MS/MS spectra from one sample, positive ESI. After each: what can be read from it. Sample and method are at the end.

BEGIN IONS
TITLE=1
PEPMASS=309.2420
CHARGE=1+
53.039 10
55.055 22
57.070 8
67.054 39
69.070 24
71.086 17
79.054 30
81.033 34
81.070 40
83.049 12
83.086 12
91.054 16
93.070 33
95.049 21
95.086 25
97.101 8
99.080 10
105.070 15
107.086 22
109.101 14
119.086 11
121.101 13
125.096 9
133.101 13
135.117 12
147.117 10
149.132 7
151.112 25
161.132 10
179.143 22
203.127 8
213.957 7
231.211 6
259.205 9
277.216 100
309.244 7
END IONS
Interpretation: The ion is C19H33O3+. Likely class: Fatty Acyls. (p = 1.00). Retention 3.2 min.
Annotated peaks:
  53.039 C4H5+
  55.055 C4H7+
  57.070 C4H9+
  67.054 C5H7+
  69.070 C5H9+
  71.086 C5H11+
  79.054 C6H7+
  81.033 C5H5O+
  81.070 C6H9+
  83.049 C5H7O+
  83.086 C6H11+
  91.054 C7H7+
  93.070 C7H9+
  95.049 C6H7O+
  95.086 C7H11+
  97.101 C7H13+
  99.080 C6H11O+
  105.070 C8H9+
  107.086 C8H11+
  109.101 C8H13+
  119.086 C9H11+
  121.101 C9H13+
  125.096 C8H13O+
  133.101 C10H13+
  135.117 C10H15+
  147.117 C11H15+
  149.132 C11H17+
  151.112 C10H15O+
  161.132 C12H17+
  179.143 C12H19O+
  231.211 C17H27+ loss of C2H6O3
  259.205 C18H27O+ loss of CH6O2
  277.216 C18H29O2+ loss of CH4O
  309.244 precursor

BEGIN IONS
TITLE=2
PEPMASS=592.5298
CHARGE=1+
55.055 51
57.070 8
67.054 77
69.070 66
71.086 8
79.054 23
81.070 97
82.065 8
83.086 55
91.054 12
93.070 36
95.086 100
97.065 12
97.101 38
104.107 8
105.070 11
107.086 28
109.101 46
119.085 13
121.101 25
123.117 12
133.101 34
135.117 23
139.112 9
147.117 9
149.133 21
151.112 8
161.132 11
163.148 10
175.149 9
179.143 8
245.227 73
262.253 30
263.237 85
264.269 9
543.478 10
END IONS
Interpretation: The ion is C37H70NO4+. Likely class: Fatty Acyls. (p = 0.92). Retention 4.7 min.
Annotated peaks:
  55.055 C4H7+
  57.070 C4H9+
  67.054 C5H7+
  69.070 C5H9+
  71.086 C5H11+
  79.054 C6H7+
  81.070 C6H9+
  83.086 C6H11+
  91.054 C7H7+
  93.070 C7H9+
  95.086 C7H11+
  97.065 C6H9O+
  97.101 C7H13+
  105.070 C8H9+
  107.086 C8H11+
  109.101 C8H13+
  119.085 C9H11+
  121.101 C9H13+
  123.117 C9H15+
  133.101 C10H13+
  135.117 C10H15+
  139.112 C9H15O+
  147.117 C11H15+
  149.133 C11H17+
  151.112 C10H15O+
  161.132 C12H17+
  163.148 C12H19+
  175.149 C13H19+
  179.143 C12H19O+
  245.227 C18H29+
  262.253 C18H32N+
  263.237 C18H31O+
  264.269 C18H34N+
  543.478 C36H63O3+ loss of CH7NO

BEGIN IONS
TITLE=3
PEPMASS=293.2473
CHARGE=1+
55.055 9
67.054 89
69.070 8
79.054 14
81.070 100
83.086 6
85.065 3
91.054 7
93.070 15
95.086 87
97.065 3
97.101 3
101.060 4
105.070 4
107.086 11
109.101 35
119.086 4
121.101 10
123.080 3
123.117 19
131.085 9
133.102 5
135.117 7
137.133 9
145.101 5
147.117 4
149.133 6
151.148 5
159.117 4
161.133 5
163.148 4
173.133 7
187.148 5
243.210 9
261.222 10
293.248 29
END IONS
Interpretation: The ion is C19H33O2+. Likely class: Fatty Acyls. (p = 1.00). Retention 4.5 min.
Annotated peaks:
  55.055 C4H7+
  67.054 C5H7+
  69.070 C5H9+
  79.054 C6H7+
  81.070 C6H9+
  83.086 C6H11+
  91.054 C7H7+
  93.070 C7H9+
  95.086 C7H11+
  101.060 C5H9O2+
  105.070 C8H9+
  107.086 C8H11+
  109.101 C8H13+
  119.086 C9H11+
  121.101 C9H13+
  123.117 C9H15+
  131.085 C10H11+
  133.102 C10H13+
  135.117 C10H15+
  137.133 C10H17+
  145.101 C11H13+
  149.133 C11H17+
  151.148 C11H19+
  159.117 C12H15+
  161.133 C12H17+
  243.210 C18H27+ loss of CH6O2
  261.222 C18H29O+ loss of CH4O
  293.248 precursor

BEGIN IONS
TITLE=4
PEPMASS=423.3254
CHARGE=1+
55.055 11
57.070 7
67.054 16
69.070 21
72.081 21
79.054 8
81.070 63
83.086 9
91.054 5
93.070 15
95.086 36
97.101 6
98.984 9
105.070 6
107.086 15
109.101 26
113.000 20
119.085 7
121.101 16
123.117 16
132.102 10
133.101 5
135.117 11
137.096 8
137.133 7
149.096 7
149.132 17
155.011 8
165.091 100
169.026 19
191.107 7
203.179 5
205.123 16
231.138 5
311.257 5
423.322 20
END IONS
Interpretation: The ion is C29H43O2+. Likely class: Prenol lipids. (p = 1.00). Retention 3.5 min.
Possible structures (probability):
  Vatiquinone, CC(C)=CCCC(C)=CCCC(C)=CCCC(C)(O)CCC1=C(C)C(=O)C(C)=C(C)C1=O as [M+H-H2O]+, p=0.30
  CC(C)=CCCC(C)=CC=CC(C)=CCCC1(C)CCc2c(C)c(O)c(C)c(C)c2O1 as [M+H]+, p=0.10
  none of these, p=0.60
Annotated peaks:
  55.055 C4H7+
  57.070 C4H9+
  67.054 C5H7+
  69.070 C5H9+
  79.054 C6H7+
  81.070 C6H9+
  83.086 C6H11+
  91.054 C7H7+
  93.070 C7H9+
  95.086 C7H11+
  97.101 C7H13+
  105.070 C8H9+
  107.086 C8H11+
  109.101 C8H13+
  119.085 C9H11+
  121.101 C9H13+
  123.117 C9H15+
  133.101 C10H13+
  135.117 C10H15+
  137.096 C9H13O+
  137.133 C10H17+
  149.096 C10H13O+
  149.132 C11H17+
  165.091 C10H13O2+
  191.107 C12H15O2+
  203.179 C15H23+
  205.123 C13H17O2+
  231.138 C15H19O2+
  423.322 precursor

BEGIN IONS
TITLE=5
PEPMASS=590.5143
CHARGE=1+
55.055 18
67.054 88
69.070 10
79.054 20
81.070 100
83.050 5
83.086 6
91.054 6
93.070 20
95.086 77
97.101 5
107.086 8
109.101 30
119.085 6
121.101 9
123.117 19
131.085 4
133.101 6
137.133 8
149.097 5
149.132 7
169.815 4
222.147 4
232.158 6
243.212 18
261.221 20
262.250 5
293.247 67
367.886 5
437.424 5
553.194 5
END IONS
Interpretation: Ion C37H68NO4+, likely [M+NH4]+ of C37H64O4; structure open. (p = 0.80). Retention 4.5 min.
Annotated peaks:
  55.055 C4H7+
  67.054 C5H7+
  69.070 C5H9+
  79.054 C6H7+
  81.070 C6H9+
  83.050 C5H7O+
  83.086 C6H11+
  91.054 C7H7+
  93.070 C7H9+
  95.086 C7H11+
  97.101 C7H13+
  107.086 C8H11+
  109.101 C8H13+
  119.085 C9H11+
  121.101 C9H13+
  123.117 C9H15+
  131.085 C10H11+
  133.101 C10H13+
  137.133 C10H17+
  149.097 C10H13O+
  149.132 C11H17+
  243.212 C18H27+
  261.221 C18H29O+
  293.247 C19H33O2+

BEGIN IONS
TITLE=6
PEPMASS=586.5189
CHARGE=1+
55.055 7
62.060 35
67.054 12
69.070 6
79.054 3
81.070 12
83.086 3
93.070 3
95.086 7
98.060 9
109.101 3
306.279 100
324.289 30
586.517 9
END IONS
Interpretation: The ion is C38H68NO3+. Likely class: Fatty Acyls. (p = 0.92). Retention 4.2 min.
Annotated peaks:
  55.055 C4H7+
  62.060 C2H8NO+
  67.054 C5H7+
  69.070 C5H9+
  81.070 C6H9+
  95.086 C7H11+
  98.060 C5H8NO+
  306.279 C20H36NO+
  324.289 C20H38NO2+
  586.517 precursor

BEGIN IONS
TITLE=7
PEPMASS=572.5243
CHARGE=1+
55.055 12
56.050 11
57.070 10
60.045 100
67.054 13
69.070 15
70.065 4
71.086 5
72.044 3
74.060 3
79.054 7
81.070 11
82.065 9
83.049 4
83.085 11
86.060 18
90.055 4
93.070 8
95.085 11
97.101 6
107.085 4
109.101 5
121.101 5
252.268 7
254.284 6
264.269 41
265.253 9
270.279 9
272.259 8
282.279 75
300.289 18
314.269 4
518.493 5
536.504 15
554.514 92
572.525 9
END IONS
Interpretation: The ion is C34H70NO5+. Likely class: Sphingolipids. (p = 1.00). Retention 3.6 min.
Annotated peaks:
  55.055 C4H7+
  56.050 C3H6N+
  57.070 C4H9+
  60.045 C2H6NO+
  67.054 C5H7+
  69.070 C5H9+
  71.086 C5H11+
  79.054 C6H7+
  81.070 C6H9+
  82.065 C5H8N+
  83.085 C6H11+
  86.060 C4H8NO+
  90.055 C3H8NO2+
  93.070 C7H9+
  95.085 C7H11+
  97.101 C7H13+
  109.101 C8H13+
  121.101 C9H13+
  252.268 C17H34N+
  254.284 C17H36N+
  264.269 C18H34N+
  265.253 C18H33O+
  270.279 C17H36NO+
  272.259 C16H34NO2+
  282.279 C18H36NO+
  300.289 C18H38NO2+
  518.493 C34H64NO2+ loss of 3 H2O
  536.504 C34H66NO3+ loss of 2 H2O
  554.514 C34H68NO4+ loss of H2O
  572.525 precursor

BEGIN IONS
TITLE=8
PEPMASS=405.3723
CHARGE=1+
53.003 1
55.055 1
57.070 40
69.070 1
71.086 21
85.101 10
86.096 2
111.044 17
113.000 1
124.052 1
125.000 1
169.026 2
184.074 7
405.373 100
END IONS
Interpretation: The ion is C27H49O2+. Likely class: Phenols. (p = 0.96). Retention 3.7 min.
Annotated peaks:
  57.070 C4H9+
  71.086 C5H11+
  85.101 C6H13+
  111.044 C6H7O2+
  405.373 precursor

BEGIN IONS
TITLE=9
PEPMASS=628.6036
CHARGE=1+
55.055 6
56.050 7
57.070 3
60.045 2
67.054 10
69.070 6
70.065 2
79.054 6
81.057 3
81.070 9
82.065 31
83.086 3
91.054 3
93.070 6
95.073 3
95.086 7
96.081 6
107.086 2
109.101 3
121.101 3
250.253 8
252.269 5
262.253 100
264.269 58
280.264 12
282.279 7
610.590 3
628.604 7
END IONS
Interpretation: Level 3: Cer 42:3;O2 | C42H79NO3 | [M+H-H2O]+. Retention 4.7 min.
Annotated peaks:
  55.055 C4H7+
  56.050 C3H6N+
  67.054 C5H7+
  69.070 C5H9+
  79.054 C6H7+
  81.070 C6H9+
  82.065 C5H8N+
  93.070 C7H9+
  95.086 C7H11+
  96.081 C6H10N+
  250.253 C17H32N+
  252.269 C17H34N+
  262.253 C18H32N+
  264.269 C18H34N+
  280.264 C18H34NO+
  282.279 C18H36NO+
  628.604 precursor

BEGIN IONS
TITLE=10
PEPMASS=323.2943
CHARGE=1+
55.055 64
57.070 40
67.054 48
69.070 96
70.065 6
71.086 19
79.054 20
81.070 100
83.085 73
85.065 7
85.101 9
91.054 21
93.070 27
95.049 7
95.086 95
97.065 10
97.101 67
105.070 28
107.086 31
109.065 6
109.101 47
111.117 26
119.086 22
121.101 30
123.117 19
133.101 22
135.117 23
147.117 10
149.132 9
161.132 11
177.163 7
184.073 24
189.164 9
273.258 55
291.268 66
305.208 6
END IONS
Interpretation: The ion is C21H39O2+. (p = 1.00). Retention 3.7 min.
Annotated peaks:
  55.055 C4H7+
  57.070 C4H9+
  67.054 C5H7+
  69.070 C5H9+
  71.086 C5H11+
  79.054 C6H7+
  81.070 C6H9+
  83.085 C6H11+
  85.065 C5H9O+
  85.101 C6H13+
  91.054 C7H7+
  93.070 C7H9+
  95.049 C6H7O+
  95.086 C7H11+
  97.065 C6H9O+
  97.101 C7H13+
  105.070 C8H9+
  107.086 C8H11+
  109.065 C7H9O+
  109.101 C8H13+
  111.117 C8H15+
  119.086 C9H11+
  121.101 C9H13+
  123.117 C9H15+
  133.101 C10H13+
  135.117 C10H15+
  147.117 C11H15+
  149.132 C11H17+
  161.132 C12H17+
  177.163 C13H21+
  273.258 C20H33+ loss of CH6O2
  291.268 C20H35O+ loss of CH4O

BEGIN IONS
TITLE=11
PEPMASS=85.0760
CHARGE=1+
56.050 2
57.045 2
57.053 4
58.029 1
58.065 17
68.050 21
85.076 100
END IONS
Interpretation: Ion C4H9N2+, likely [M+H]+ of C4H8N2; structure open. (p = 0.85). Retention 3.5 min.
Annotated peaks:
  56.050 C3H6N+ loss of CH3N
  57.045 C2H5N2+ loss of C2H4
  58.065 C3H8N+ loss of HCN
  68.050 C4H6N+ loss of NH3
  85.076 precursor

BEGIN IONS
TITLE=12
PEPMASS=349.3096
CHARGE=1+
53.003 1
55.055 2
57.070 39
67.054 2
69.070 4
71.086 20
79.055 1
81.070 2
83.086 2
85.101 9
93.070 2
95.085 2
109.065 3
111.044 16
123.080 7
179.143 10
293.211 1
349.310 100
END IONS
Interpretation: Ion C23H41O2+, likely [M+H]+ of C23H40O2; structure open. (p = 0.94). Retention 3.5 min.
Possible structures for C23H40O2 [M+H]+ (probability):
  5-Heptadecylresorcinol, CCCCCCCCCCCCCCCCCc1cc(O)cc(O)c1, p=0.24
  4-heptadecoxyphenol, CCCCCCCCCCCCCCCCCOc1ccc(O)cc1, p=0.03
  none of these, p=0.73
Annotated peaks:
  55.055 C4H7+
  57.070 C4H9+
  69.070 C5H9+
  71.086 C5H11+
  81.070 C6H9+
  83.086 C6H11+
  85.101 C6H13+
  93.070 C7H9+
  95.085 C7H11+
  109.065 C7H9O+
  111.044 C6H7O2+
  123.080 C8H11O+
  179.143 C12H19O+
  349.310 precursor

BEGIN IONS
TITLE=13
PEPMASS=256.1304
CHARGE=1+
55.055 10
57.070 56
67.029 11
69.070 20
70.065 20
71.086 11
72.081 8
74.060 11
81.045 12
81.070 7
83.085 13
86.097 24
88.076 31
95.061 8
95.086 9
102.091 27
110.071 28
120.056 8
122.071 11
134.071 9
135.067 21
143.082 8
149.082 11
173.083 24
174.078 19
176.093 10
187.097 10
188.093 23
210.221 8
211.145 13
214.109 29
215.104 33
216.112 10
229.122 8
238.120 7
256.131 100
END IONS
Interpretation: The ion is C12H14N7+. This ion alone may not settle the call. (p = 0.95). Retention 5.2 min.
Annotated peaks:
  55.055 C4H7+
  57.070 C4H9+
  67.029 C3H3N2+
  69.070 C5H9+
  70.065 C4H8N+
  72.081 C4H10N+
  81.045 C4H5N2+
  81.070 C6H9+
  83.085 C6H11+
  95.061 C5H7N2+
  95.086 C7H11+
  110.071 C5H8N3+
  120.056 C6H6N3+
  122.071 C6H8N3+
  134.071 C7H8N3+
  135.067 C6H7N4+
  149.082 C7H9N4+
  173.083 C9H9N4+ loss of C3H5N3
  174.078 C8H8N5+ loss of C4H6N2
  176.093 C8H10N5+ loss of C4H4N2
  187.097 C10H11N4+ loss of C2H3N3
  188.093 C9H10N5+ loss of C3H4N2
  214.109 C11H12N5+ loss of CH2N2
  215.104 C10H11N6+ loss of C2H3N
  216.112 C10H12N6+•
  256.131 precursor

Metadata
Species: Mus musculus
Acquired on: Q Exactive
Study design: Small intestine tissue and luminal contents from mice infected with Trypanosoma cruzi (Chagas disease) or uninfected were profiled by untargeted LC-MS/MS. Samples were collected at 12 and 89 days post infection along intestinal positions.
Preparation in this study: Tissue extracted with aqueous and organic solvents, reverse phase C8 LC, Q Exactive positive mode data dependent MS2, sulfadimethoxine and sulfachloropyridazine internal standards.
This injection: setting: duodenum; health: Chagas disease; material: small intestine tissue; method: C8 reverse phase, positive mode, Q Exactive ddMS2; treatment: Trypanosoma cruzi infection; time: 89 days post infection; distance from anus: 50 cm
Data set: Mice GIMap Small-Intestine Positive
